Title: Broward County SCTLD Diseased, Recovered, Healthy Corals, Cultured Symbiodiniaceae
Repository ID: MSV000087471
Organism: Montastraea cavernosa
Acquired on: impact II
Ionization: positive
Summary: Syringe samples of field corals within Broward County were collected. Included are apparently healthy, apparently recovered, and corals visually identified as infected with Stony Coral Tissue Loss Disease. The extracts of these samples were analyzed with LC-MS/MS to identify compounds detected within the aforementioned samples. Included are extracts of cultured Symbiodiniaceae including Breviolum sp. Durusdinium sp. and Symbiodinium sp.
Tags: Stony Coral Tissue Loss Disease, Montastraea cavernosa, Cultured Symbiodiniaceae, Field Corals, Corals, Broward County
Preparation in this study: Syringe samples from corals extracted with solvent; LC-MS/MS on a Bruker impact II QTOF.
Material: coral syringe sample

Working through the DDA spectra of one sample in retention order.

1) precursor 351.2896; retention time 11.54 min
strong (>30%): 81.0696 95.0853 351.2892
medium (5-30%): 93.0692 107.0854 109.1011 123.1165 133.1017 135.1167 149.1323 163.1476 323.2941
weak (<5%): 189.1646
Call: The ion is C22H39O3+. (p = 0.99).
Peak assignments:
- m/z 351.2892 C22H39O3+ (precursor)
- m/z 323.2941 C21H39O2+ (CO lost)
- m/z 163.1476 C12H19+
- m/z 149.1323 C11H17+
- m/z 135.1167 C10H15+
- m/z 133.1017 C10H13+
- m/z 123.1165 C9H15+
- m/z 109.1011 C8H13+
- m/z 107.0854 C8H11+
- m/z 95.0853 C7H11+
- m/z 93.0692 C7H9+
- m/z 81.0696 C6H9+

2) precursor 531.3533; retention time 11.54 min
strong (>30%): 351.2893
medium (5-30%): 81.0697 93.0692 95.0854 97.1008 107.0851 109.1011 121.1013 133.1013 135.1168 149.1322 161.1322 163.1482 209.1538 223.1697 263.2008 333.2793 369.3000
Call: The ion is C28H51O9+. Another ion of the same compound would help confirm this. (p = 0.93).
Peak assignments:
- m/z 369.3000 C22H41O4+
- m/z 351.2893 C22H39O3+
- m/z 333.2793 C22H37O2+
- m/z 263.2008 C17H27O2+
- m/z 223.1697 C14H23O2+
- m/z 209.1538 C13H21O2+
- m/z 163.1482 C12H19+
- m/z 161.1322 C12H17+
- m/z 149.1322 C11H17+
- m/z 135.1168 C10H15+
- m/z 133.1013 C10H13+
- m/z 121.1013 C9H13+
- m/z 109.1011 C8H13+
- m/z 107.0851 C8H11+
- m/z 97.1008 C7H13+
- m/z 95.0854 C7H11+
- m/z 93.0692 C7H9+
- m/z 81.0697 C6H9+

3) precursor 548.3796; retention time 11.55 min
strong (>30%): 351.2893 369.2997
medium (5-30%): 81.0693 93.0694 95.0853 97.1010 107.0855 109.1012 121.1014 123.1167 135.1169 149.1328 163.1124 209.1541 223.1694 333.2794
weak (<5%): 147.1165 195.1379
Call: Likely formula C28H50O9 ([M+NH4]+, ion C28H54NO9+). (p = 0.97).
Peak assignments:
- m/z 369.2997 C22H41O4+
- m/z 351.2893 C22H39O3+
- m/z 223.1694 C14H23O2+
- m/z 209.1541 C13H21O2+
- m/z 195.1379 C12H19O2+
- m/z 149.1328 C11H17+
- m/z 147.1165 C11H15+
- m/z 135.1169 C10H15+
- m/z 123.1167 C9H15+
- m/z 121.1014 C9H13+
- m/z 109.1012 C8H13+
- m/z 107.0855 C8H11+
- m/z 97.1010 C7H13+
- m/z 95.0853 C7H11+
- m/z 93.0694 C7H9+
- m/z 81.0693 C6H9+

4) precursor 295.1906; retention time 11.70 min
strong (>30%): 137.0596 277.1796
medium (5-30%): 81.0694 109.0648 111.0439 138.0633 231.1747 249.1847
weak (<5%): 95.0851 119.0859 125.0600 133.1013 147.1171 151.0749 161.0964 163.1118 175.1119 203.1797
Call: The ion is C17H27O4+. (p = 1.00).
Peak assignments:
- m/z 277.1796 C17H25O3+ (H2O lost)
- m/z 249.1847 C16H25O2+ (CH2O2 lost)
- m/z 231.1747 C16H23O+ (CH2O2 + H2O lost)
- m/z 137.0596 C8H9O2+
- m/z 111.0439 C6H7O2+
- m/z 109.0648 C7H9O+
- m/z 81.0694 C6H9+

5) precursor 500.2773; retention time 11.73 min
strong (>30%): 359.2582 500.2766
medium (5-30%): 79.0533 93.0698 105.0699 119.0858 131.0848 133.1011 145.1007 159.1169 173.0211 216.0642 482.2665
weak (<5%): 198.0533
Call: Level 3: LPE 20:5 | C25H42NO7P | [M+H]+.
Peak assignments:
- m/z 500.2766 C25H43NO7P+ (precursor)
- m/z 482.2665 C25H41NO6P+ (H2O lost)
- m/z 359.2582 C23H35O3+
- m/z 216.0642 C12H10NO3+
- m/z 198.0533 C12H8NO2+
- m/z 173.0211 C3H10O6P+
- m/z 159.1169 C12H15+
- m/z 145.1007 C11H13+
- m/z 133.1011 C10H13+
- m/z 131.0848 C10H11+
- m/z 119.0858 C9H11+
- m/z 105.0699 C8H9+
- m/z 93.0698 C7H9+
- m/z 79.0533 C6H7+

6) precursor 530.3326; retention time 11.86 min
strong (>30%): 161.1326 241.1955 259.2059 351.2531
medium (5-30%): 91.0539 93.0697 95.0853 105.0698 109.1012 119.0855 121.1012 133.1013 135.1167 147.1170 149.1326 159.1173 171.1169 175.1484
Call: Likely formula C27H44O9 ([M+NH4]+, ion C27H48NO9+). (p = 0.96).
Peak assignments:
- m/z 351.2531 C21H35O4+
- m/z 259.2059 C18H27O+
- m/z 241.1955 C18H25+
- m/z 175.1484 C13H19+
- m/z 171.1169 C13H15+
- m/z 161.1326 C12H17+
- m/z 159.1173 C12H15+
- m/z 149.1326 C11H17+
- m/z 147.1170 C11H15+
- m/z 135.1167 C10H15+
- m/z 133.1013 C10H13+
- m/z 121.1012 C9H13+
- m/z 119.0855 C9H11+
- m/z 109.1012 C8H13+
- m/z 105.0698 C8H9+
- m/z 95.0853 C7H11+
- m/z 93.0697 C7H9+
- m/z 91.0539 C7H7+

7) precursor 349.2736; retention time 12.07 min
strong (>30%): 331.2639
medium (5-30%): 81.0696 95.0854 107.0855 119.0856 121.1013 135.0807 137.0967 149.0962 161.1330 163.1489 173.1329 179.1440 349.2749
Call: The ion is C22H37O3+. (p = 1.00).
Peak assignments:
- m/z 349.2749 C22H37O3+ (precursor)
- m/z 331.2639 C22H35O2+ (H2O lost)
- m/z 173.1329 C13H17+
- m/z 149.0962 C10H13O+
- m/z 135.0807 C9H11O+
- m/z 121.1013 C9H13+
- m/z 119.0856 C9H11+
- m/z 107.0855 C8H11+
- m/z 95.0854 C7H11+
- m/z 81.0696 C6H9+

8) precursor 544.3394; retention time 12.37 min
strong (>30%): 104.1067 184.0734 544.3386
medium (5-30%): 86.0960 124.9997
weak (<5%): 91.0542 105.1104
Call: Lipid: LPC 20:4 (C28H50NO7P, [M+H]+).
Peak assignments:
- m/z 544.3386 C28H51NO7P+ (precursor)
- m/z 184.0734 C5H15NO4P+
- m/z 124.9997 C2H6O4P+
- m/z 104.1067 C5H14NO+
- m/z 86.0960 C5H12N+

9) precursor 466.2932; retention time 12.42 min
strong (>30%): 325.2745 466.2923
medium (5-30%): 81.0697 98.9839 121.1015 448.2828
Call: lysophosphatidylethanolamine; LPE 17:1; C22H44NO7P; [M+H]+.
Peak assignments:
- m/z 466.2923 C22H45NO7P+ (precursor)
- m/z 448.2828 C22H43NO6P+ (H2O lost)
- m/z 325.2745 C20H37O3+
- m/z 121.1015 C9H13+
- m/z 98.9839 H4O4P+
- m/z 81.0697 C6H9+

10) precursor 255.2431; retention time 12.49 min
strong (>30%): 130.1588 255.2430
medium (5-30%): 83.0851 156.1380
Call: Likely formula C15H30N2O ([M+H]+, ion C15H31N2O+). Class: Organic carbonic acids and derivatives. (p = 0.99).
Ranked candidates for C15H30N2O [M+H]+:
- 32% 1,1-dibutyl-3-cyclohexylurea, CCCCN(CCCC)C(=O)NC1CCCCC1
- 17% 3-cyclohexyl-1,1-bis(2-methylpropyl)urea, CC(C)CN(CC(C)C)C(=O)NC1CCCCC1
- 51% something else
Peak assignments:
- m/z 255.2430 C15H31N2O+ (precursor)
- m/z 156.1380 C9H18NO+ (C6H13N lost)
- m/z 130.1588 C8H20N+
- m/z 83.0851 C6H11+

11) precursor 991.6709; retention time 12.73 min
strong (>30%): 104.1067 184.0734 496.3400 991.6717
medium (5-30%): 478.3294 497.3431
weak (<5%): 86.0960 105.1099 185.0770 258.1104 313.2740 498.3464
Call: The ion is C48H101N2O14P2+. Class: Glycerophospholipids. (p = 0.98).
Peak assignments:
- m/z 991.6717 C48H101N2O14P2+ (precursor)
- m/z 184.0734 C5H15NO4P+
- m/z 104.1067 C5H14NO+

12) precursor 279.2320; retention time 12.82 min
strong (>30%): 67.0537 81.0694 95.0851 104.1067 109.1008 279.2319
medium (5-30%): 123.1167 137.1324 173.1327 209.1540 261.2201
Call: The ion is C18H31O2+. Class: Fatty Acyls. (p = 1.00).
Peak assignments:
- m/z 279.2319 C18H31O2+ (precursor)
- m/z 261.2201 C18H29O+ (H2O lost)
- m/z 209.1540 C13H21O2+ (C5H10 lost)
- m/z 137.1324 C10H17+
- m/z 123.1167 C9H15+
- m/z 109.1008 C8H13+
- m/z 95.0851 C7H11+
- m/z 81.0694 C6H9+
- m/z 67.0537 C5H7+

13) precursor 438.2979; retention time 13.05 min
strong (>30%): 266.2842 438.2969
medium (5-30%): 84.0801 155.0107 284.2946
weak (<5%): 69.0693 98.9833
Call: C21H44NO6P, seen as [M+H]+: LPE O-16:1. Double-bond position and branching are not determined. Class: ether lysophosphatidylethanolamine.
Peak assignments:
- m/z 438.2969 C21H45NO6P+ (precursor)
- m/z 284.2946 C18H38NO+
- m/z 266.2842 C18H36N+
- m/z 155.0107 C3H8O5P+
- m/z 98.9833 H4O4P+
- m/z 84.0801 C5H10N+

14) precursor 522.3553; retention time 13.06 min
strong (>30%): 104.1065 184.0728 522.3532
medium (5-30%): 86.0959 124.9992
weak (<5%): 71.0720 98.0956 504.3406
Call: Lipid: LPC 18:1 (C26H52NO7P, [M+H]+).
Peak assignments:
- m/z 522.3532 C26H53NO7P+ (precursor)
- m/z 184.0728 C5H15NO4P+
- m/z 124.9992 C2H6O4P+
- m/z 104.1065 C5H14NO+
- m/z 86.0959 C5H12N+

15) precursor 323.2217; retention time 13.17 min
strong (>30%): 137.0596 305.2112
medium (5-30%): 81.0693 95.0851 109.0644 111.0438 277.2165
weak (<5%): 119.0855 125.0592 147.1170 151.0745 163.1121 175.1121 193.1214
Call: Likely formula C19H30O4 ([M+H]+, ion C19H31O4+). (p = 0.72).
Peak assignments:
- m/z 305.2112 C19H29O3+ (H2O lost)
- m/z 277.2165 C18H29O2+ (CH2O2 lost)
- m/z 137.0596 C8H9O2+
- m/z 125.0592 C7H9O2+
- m/z 111.0438 C6H7O2+
- m/z 109.0644 C7H9O+
- m/z 95.0851 C7H11+
- m/z 81.0693 C6H9+

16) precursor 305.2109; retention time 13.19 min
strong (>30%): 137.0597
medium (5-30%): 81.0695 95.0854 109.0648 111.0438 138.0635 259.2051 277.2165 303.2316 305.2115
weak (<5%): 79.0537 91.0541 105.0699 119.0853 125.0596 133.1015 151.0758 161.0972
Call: The ion is C19H29O3+. (p = 0.98) Possibly an in-source product of 15.
Peak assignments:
- m/z 305.2115 C19H29O3+ (precursor)
- m/z 277.2165 C18H29O2+ (CO lost)
- m/z 259.2051 C18H27O+ (CH2O2 lost)
- m/z 137.0597 C8H9O2+
- m/z 125.0596 C7H9O2+
- m/z 111.0438 C6H7O2+
- m/z 109.0648 C7H9O+
- m/z 105.0699 C8H9+
- m/z 95.0854 C7H11+
- m/z 91.0541 C7H7+
- m/z 81.0695 C6H9+
- m/z 79.0537 C6H7+

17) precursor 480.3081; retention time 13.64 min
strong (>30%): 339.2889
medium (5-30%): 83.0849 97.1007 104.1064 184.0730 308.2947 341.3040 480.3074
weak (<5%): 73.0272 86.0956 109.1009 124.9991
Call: The ion is C23H47NO7P+. Class: Glycerophospholipids. (p = 1.00).
Peak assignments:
- m/z 480.3074 C23H47NO7P+ (precursor)
- m/z 341.3040 C21H41O3+
- m/z 339.2889 C21H39O3+
- m/z 308.2947 C20H38NO+
- m/z 184.0730 C5H15NO4P+
- m/z 124.9991 C2H6O4P+
- m/z 104.1064 C5H14NO+
- m/z 97.1007 C7H13+
- m/z 86.0956 C5H12N+
- m/z 83.0849 C6H11+
- m/z 73.0272 C3H5O2+

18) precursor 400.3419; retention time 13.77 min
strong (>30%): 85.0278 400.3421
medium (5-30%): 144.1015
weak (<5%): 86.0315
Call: The ion is C23H46NO4+. Class: Fatty Acyls. (p = 1.00).
Peak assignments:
- m/z 400.3421 C23H46NO4+ (precursor)
- m/z 144.1015 C7H14NO2+
- m/z 85.0278 C4H5O2+

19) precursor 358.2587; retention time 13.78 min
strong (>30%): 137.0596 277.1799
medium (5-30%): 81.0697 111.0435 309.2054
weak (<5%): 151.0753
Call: Likely formula C19H32O5 ([M+NH4]+, ion C19H36NO5+). (p = 0.93).
Ranked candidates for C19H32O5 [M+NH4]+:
- 26% COC(=O)CCCCCCCCCCC1(OC)OC(=O)C(C)=C1C
- 74% something else
Peak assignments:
- m/z 309.2054 C18H29O4+ (CH7NO lost)
- m/z 277.1799 C17H25O3+ (C2H11NO2 lost)
- m/z 137.0596 C8H9O2+
- m/z 111.0435 C6H7O2+
- m/z 81.0697 C6H9+

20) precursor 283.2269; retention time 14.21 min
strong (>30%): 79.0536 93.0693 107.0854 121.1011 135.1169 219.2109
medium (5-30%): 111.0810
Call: The ion is C17H31O3+. (p = 0.98).
Peak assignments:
- m/z 219.2109 C16H27+ (CH2O2 + H2O lost)
- m/z 135.1169 C10H15+
- m/z 121.1011 C9H13+
- m/z 111.0810 C7H11O+
- m/z 107.0854 C8H11+
- m/z 93.0693 C7H9+
- m/z 79.0536 C6H7+
